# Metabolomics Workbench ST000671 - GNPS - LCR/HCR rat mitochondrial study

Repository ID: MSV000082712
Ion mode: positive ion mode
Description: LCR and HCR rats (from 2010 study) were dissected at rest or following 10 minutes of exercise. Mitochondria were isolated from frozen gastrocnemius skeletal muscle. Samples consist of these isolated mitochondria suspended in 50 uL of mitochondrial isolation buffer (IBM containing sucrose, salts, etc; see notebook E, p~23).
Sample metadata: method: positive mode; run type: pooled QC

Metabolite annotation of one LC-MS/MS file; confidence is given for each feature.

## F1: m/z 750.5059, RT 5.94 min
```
184.0734 / 4
307.2599 / 3
440.2740 / 3
561.4777 / 2
609.4881 / 88 [C40H65O4+]
609.5203 / 2
750.5151 / 100 [C42H73NO8P+ (precursor)]
```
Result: PE 37:6, C42H72NO8P, [M+H]+; phosphatidylethanolamine by its class-specific fragments. Only the total of carbons and double bonds is known.

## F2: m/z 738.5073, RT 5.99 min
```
184.0748 / 3
201.1648 / 2
239.2330 / 1
313.2719 / 10
597.4906 / 94 [C39H65O4+]
623.5040 / 1
721.4523 / 3
738.5080 / 100 [C41H73NO8P+ (precursor)]
```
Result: Fragments are those of a phosphatidylethanolamine. Mass fits PE 36:5, C41H72NO8P, as [M+H]+.

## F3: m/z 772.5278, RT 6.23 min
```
184.0711 / 2
354.2787 / 3
385.2737 / 36
388.2631 / 15
581.5446 / 4
582.5519 / 5
583.5373 / 4
631.4773 / 2
631.5109 / 11 [C43H67O3+]
754.5012 / 2
755.5599 / 2
758.5582 / 3
758.5845 / 3
772.5305 / 100 [C45H75NO7P+ (precursor)]
```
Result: Composition C45H75NO7P+; not identified further. Likely class: Glycerophospholipids. Confidence 0.99.

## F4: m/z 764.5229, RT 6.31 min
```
313.2745 / 1
579.5355 / 21 [C37H71O4+]
623.5046 / 100 [C41H67O4+]
764.5260 / 76 [C43H75NO8P+ (precursor)]
```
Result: Composition C43H75NO8P+; not identified further. Likely class: Glycerophospholipids. Confidence 0.98.

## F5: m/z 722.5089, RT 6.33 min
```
131.0892 / 19
133.1015 / 7 [C10H13+]
184.0738 / 74 [C5H15NO4P+]
185.0784 / 30
186.0806 / 6
279.2713 / 16
359.2592 / 100 [C23H35O3+]
364.2644 / 54 [C25H34NO+]
482.2640 / 9 [C25H41NO6P+]
581.4847 / 14
599.5109 / 14
607.5527 / 24
720.1820 / 15
```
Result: Composition C41H73NO7P+; not identified further. Likely class: Glycerophospholipids. Confidence 1.00.

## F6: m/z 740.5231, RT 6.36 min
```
313.2742 / 11 [C19H37O3+]
599.5040 / 100 [C39H67O4+]
740.5231 / 59 [C41H75NO8P+ (precursor)]
```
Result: Composition C41H75NO8P+; not identified further. Likely class: Glycerophospholipids. Confidence 1.00.

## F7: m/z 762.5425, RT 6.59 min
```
124.9982 / 4
184.0732 / 100 [C5H15NO4P+]
185.0774 / 25
186.0766 / 9
378.2778 / 5
385.2721 / 8
607.5112 / 8 [C41H67O3+]
621.5323 / 6
```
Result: Lipid: PC O-36:7 (C44H76NO7P, [M+H]+). Only the total of carbons and double bonds is known.

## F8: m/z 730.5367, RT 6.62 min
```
184.0704 / 4
589.5203 / 100 [C38H69O4+]
695.5153 / 1
730.5405 / 67 [C40H77NO8P+ (precursor)]
```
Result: Composition C40H77NO8P+; not identified further. Confidence 0.93.

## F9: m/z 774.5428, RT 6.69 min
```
184.0727 / 3 [C5H15NO4P+]
185.0772 / 1
292.2990 / 1
305.2838 / 1
385.2746 / 44 [C25H37O3+]
390.2773 / 23
464.3177 / 1
508.2832 / 3 [C27H43NO6P+]
633.5242 / 13 [C43H69O3+]
756.5385 / 2
774.5453 / 100 [C45H77NO7P+ (precursor)]
```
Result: Composition C45H77NO7P+; not identified further. Confidence 1.00.

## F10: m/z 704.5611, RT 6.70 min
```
86.0981 / 1
184.0730 / 33 [C5H15NO4P+]
339.2799 / 2
365.2675 / 2 [C22H37O4+]
563.5335 / 3
704.5605 / 100 [C39H79NO7P+ (precursor)]
```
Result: [M+H]+ of PC O-31:1, C39H78NO7P (rule-based lipid annotation). Sum composition; the individual chains are not resolved.

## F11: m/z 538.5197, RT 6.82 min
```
82.0676 / 3
250.2537 / 6
252.2685 / 4 [C17H34N+]
264.2685 / 72 [C18H34N+]
281.0471 / 1
282.0565 / 2
282.2721 / 2
282.2888 / 5
283.0560 / 2
417.0394 / 1
490.5067 / 2
502.4953 / 7
520.5103 / 100 [C34H66NO2+ (H2O lost)]
538.5209 / 29 [C34H68NO3+ (precursor)]
```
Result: Cer 18:1;O2/16:0, C34H67NO3, [M+H]+ (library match). Double-bond positions are not determined.

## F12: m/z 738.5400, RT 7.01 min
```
69.0714 / 1
184.0744 / 2 [C5H15NO4P+]
203.1786 / 1 [C15H23+]
361.2777 / 23 [C26H35N+•]
378.2733 / 22
484.2760 / 7
580.5362 / 4
597.5193 / 9
623.5060 / 2 [C41H67O4+]
661.4760 / 1
720.5380 / 5
738.5469 / 100 [C42H77NO7P+ (precursor)]
```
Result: Composition C42H77NO7P+; not identified further. Confidence 1.00.

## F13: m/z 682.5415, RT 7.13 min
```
55.0572 / 1
83.0863 / 2
119.0827 / 2
293.2198 / 5
309.2164 / 1
311.2316 / 12
337.2745 / 89 [C21H37O3+]
385.2643 / 6
385.2842 / 7
647.4630 / 5
647.5022 / 13 [C43H67O4+ (H2O + NH3 lost)]
665.4862 / 5
665.5059 / 17
682.5435 / 100 [C43H72NO5+ (precursor)]
```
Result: Ion formula probably C43H72NO5+.

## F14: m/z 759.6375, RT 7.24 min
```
124.9994 / 1
184.0731 / 69 [C5H15NO4P+]
185.0754 / 5
617.5538 / 1
618.5535 / 15
741.6230 / 1
757.1693 / 1
759.6321 / 100 [C43H88N2O6P+ (precursor)]
```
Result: Lipid: SM 38:1;O2 (C43H87N2O6P, [M+H]+). Only the total of carbons and double bonds is known.

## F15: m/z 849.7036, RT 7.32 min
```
184.0739 / 12 [C5H15NO4P+]
762.6018 / 100 [C42H85NO8P+ (C5H13N lost)]
790.6272 / 2
791.5707 / 2
791.6319 / 3
```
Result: Composition C47H98N2O8P+; not identified further. Confidence 0.96.

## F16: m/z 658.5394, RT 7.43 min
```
171.1189 / 2
175.1488 / 4 [C13H19+]
185.1300 / 2
199.1483 / 2 [C15H19+]
201.1630 / 2 [C15H21+]
211.1496 / 3 [C16H19+]
215.1808 / 2 [C16H23+]
293.2288 / 10
311.2386 / 13 [C22H31O+]
313.2749 / 91 [C19H37O3+]
385.2777 / 20
623.5061 / 21 [C41H67O4+ (H2O + NH3 lost)]
641.5228 / 18
658.5433 / 100 [C41H72NO5+ (precursor)]
```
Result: C41H68O5, [M+NH4]+: DG 16:0_22:6 or an isomer (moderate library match).

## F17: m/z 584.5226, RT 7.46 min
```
83.0866 / 2
121.1031 / 2
123.1236 / 2
135.1111 / 5
237.2191 / 2
285.2418 / 16 [C17H33O3+]
311.2589 / 52 [C19H35O3+]
313.2722 / 68 [C19H37O3+]
339.2871 / 9
549.4481 / 5
549.4874 / 100 [C35H65O4+ (H2O + NH3 lost)]
567.5054 / 4
584.5245 / 54 [C35H70NO5+ (precursor)]
```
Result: Lipid: DG 16:0_16:1 (C35H66O5, [M+NH4]+).

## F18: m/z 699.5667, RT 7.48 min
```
59.0624 / 2
447.2338 / 2
579.5171 / 11 [C40H67O2+]
579.5423 / 29
601.5175 / 100 [C39H69O4+ (C4H6N2O lost)]
```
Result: Composition C43H75N2O5+; not identified further. This ion alone may not settle the call. Confidence 0.93.

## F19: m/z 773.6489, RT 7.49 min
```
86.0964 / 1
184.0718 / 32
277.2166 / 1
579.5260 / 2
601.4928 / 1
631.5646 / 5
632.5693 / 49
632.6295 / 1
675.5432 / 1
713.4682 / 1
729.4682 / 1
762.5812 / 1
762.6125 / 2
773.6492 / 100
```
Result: [M+H]+ of SM 39:1;O2, C44H89N2O6P (rule-based lipid annotation).

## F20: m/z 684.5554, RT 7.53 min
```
149.1349 / 3
169.1056 / 2
197.1304 / 3
211.1524 / 3
215.1795 / 3
229.1542 / 2
269.2311 / 4
293.2293 / 2
311.2360 / 8 [C22H31O+]
339.2888 / 87 [C21H39O3+]
385.2783 / 14
649.5095 / 24
667.5295 / 18 [C43H71O5+ (NH3 lost)]
684.5577 / 100 [C43H74NO5+ (precursor)]
```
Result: Likely formula C43H70O5 ([M+NH4]+, ion C43H74NO5+). Confidence 0.98.

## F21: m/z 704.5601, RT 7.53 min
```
88.1127 / 1
109.0997 / 1
184.0754 / 1
239.2428 / 1
294.3115 / 2
307.3009 / 1
307.3112 / 1
313.2735 / 39 [C19H37O3+]
314.2645 / 1
392.2926 / 25 [C20H43NO4P+]
436.2834 / 2
563.5301 / 10
685.4880 / 2
704.5613 / 100 [C39H79NO7P+ (precursor)]
```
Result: [M+H]+ of PE O-34:1, C39H78NO7P. Confidence 0.94.

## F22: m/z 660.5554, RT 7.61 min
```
199.1499 / 4
215.1812 / 5
245.2283 / 3
269.2244 / 3
287.2414 / 9
295.2453 / 5
313.2729 / 34 [C19H37O3+]
339.2883 / 34 [C21H39O3+]
361.2760 / 4
387.2878 / 23 [C25H39O3+]
625.4946 / 3
625.5182 / 26 [C41H69O4+ (H2O + NH3 lost)]
643.5229 / 46
660.5551 / 100 [C41H74NO5+ (precursor)]
```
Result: DG 38:5, C41H70O5, [M+NH4]+; diacylglycerol by its class-specific fragments. Sum composition; the individual chains are not resolved.

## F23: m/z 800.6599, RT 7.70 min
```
184.0723 / 10
264.2687 / 17 [C18H34N+]
356.3554 / 7
590.6044 / 4
602.5821 / 21 [C44H74+•]
602.6005 / 11
604.5814 / 3
620.5967 / 45 [C40H78NO3+]
638.5876 / 4 [C43H76NO2+]
659.5823 / 5 [C39H79O7+]
741.4802 / 5
782.5965 / 3
782.6503 / 100 [C46H88NO8+ (H2O lost)]
800.6610 / 76 [C46H90NO9+ (precursor)]
```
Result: Likely formula C46H89NO9 ([M+H]+, ion C46H90NO9+). Confidence 0.96.

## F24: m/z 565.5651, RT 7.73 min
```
57.0706 / 3 [C4H9+]
281.2981 / 10
282.2807 / 10 [C18H36NO+]
310.3103 / 32 [C20H40NO+]
362.1892 / 12
565.5643 / 100 [C36H73N2O2+ (precursor)]
```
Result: Composition C36H73N2O2+; not identified further. Confidence 0.91.
Ranked candidates for C36H72N2O2 [M+H]+: N-[2-(hexadecanoylamino)ethyl]octadecanamide, CCCCCCCCCCCCCCCCCC(=O)NCCNC(=O)CCCCCCCCCCCCCCC (0.40); 2-[1-(octadecanoylamino)ethyl]hexadecanamide, CCCCCCCCCCCCCCCCCC(=O)NC(C)C(CCCCCCCCCCCCCC)C(N)=O (0.05); N-[4-(hexadecanoylamino)butyl]hexadecanamide, CCCCCCCCCCCCCCCC(=O)NCCCCNC(=O)CCCCCCCCCCCCCCC (0.04); N-[3-(hexadecanoylamino)butyl]hexadecanamide, CCCCCCCCCCCCCCCC(=O)NCCC(C)NC(=O)CCCCCCCCCCCCCCC (0.04); other (0.47)

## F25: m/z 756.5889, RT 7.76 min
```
184.0720 / 36
337.2737 / 45 [C21H37O3+]
339.2790 / 13
339.2977 / 17
365.3054 / 57 [C23H41O3+]
367.3199 / 49 [C23H43O3+]
367.3311 / 9
392.2874 / 18
418.3133 / 14
420.3235 / 9 [C22H47NO4P+]
573.4905 / 17
593.5369 / 34
615.5724 / 100 [C41H75O3+]
697.4592 / 37
```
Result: Composition C43H83NO7P+; not identified further. Confidence 0.97.

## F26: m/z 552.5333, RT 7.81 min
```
264.2692 / 70 [C18H34N+]
264.2940 / 3
282.2786 / 55 [C18H36NO+]
534.5239 / 45 [C35H68NO2+ (H2O lost)]
552.5386 / 100 [C35H70NO3+ (precursor)]
```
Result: Likely formula C35H69NO3 ([M+H]+, ion C35H70NO3+). Confidence 0.96.

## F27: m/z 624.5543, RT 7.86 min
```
327.2889 / 48 [C20H39O3+]
337.2587 / 36
337.2755 / 48 [C21H37O3+]
589.5019 / 51
589.5250 / 71
624.5572 / 100 [C38H74NO5+ (precursor)]
```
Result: Lipid: DG 17:0_18:2 (C38H70O5, [M+NH4]+).

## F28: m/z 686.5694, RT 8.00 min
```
57.0705 / 2
129.0657 / 2
147.1111 / 2
211.1450 / 2
221.0846 / 3
227.1764 / 3
293.2263 / 10 [C22H29+]
311.2384 / 10 [C22H31O+]
341.3076 / 54 [C24H39N+•]
385.2731 / 8 [C25H37O3+]
431.0843 / 3
651.5333 / 23 [C43H71O4+ (H2O + NH3 lost)]
669.5406 / 19
686.5718 / 100 [C43H76NO5+ (precursor)]
```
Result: Composition C43H76NO5+; not identified further. Confidence 1.00.

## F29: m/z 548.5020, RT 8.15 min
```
107.0502 / 18 [C7H7O+]
147.0833 / 1
149.0599 / 36 [C9H9O2+]
163.1119 / 7 [C11H15O+]
167.0692 / 22
205.1213 / 4
219.1733 / 3
419.3527 / 88 [C27H47O3+]
475.4149 / 100 [C31H55O3+ (C4H11N lost)]
531.4793 / 11 [C35H63O3+ (NH3 lost)]
548.5048 / 73 [C35H66NO3+ (precursor)]
```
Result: Composition C35H66NO3+; not identified further. Likely class: Fatty Acyls. Confidence 1.00.

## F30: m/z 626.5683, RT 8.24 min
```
88.1106 / 3
100.1115 / 4
236.1442 / 3
251.2404 / 5
283.2615 / 3
309.2839 / 3
325.2743 / 8 [C20H37O3+]
327.2909 / 29 [C20H39O3+]
339.2871 / 15
341.3047 / 12 [C21H41O3+]
353.3049 / 16 [C22H41O3+]
355.3147 / 4
591.5308 / 100
626.5728 / 51 [C38H76NO5+ (precursor)]
```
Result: [M+NH4]+ of DG 35:1, C38H72O5 (rule-based lipid annotation). Sum composition; the individual chains are not resolved.

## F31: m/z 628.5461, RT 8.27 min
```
127.1161 / 4
137.1307 / 2
238.1350 / 2
327.2479 / 2
355.2835 / 9 [C21H39O4+]
383.3181 / 30 [C23H43O4+]
411.3449 / 32 [C25H47O4+]
439.3716 / 14
467.4075 / 25 [C29H55O4+]
495.4392 / 11 [C31H59O4+]
523.4666 / 10
551.5219 / 2
626.5531 / 3
628.5522 / 100 [C37H74NO6+ (precursor)]
```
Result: Ion formula probably C37H74NO6+.

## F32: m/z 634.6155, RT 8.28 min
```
88.1161 / 2
235.1215 / 2
250.2537 / 11 [C17H32N+]
262.2534 / 32 [C18H32N+]
264.2632 / 4
264.2760 / 4
277.2173 / 5 [C18H29O2+]
447.2486 / 4
505.2804 / 8
559.3938 / 6
598.5828 / 4
616.6002 / 100 [C41H78NO2+ (H2O lost)]
617.4425 / 3
634.6113 / 51 [C41H80NO3+ (precursor)]
```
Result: Likely formula C41H79NO3 ([M+H]+, ion C41H80NO3+). Confidence 0.97.

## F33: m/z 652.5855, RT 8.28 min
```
100.1100 / 3
261.1098 / 2
309.2790 / 3
313.2807 / 8
337.2808 / 11
339.2984 / 21
353.3061 / 39 [C22H41O3+]
355.3174 / 11
617.5483 / 100 [C40H73O4+ (H2O + NH3 lost)]
```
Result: Likely formula C40H74O5 ([M+NH4]+, ion C40H78NO5+). Confidence 0.94.
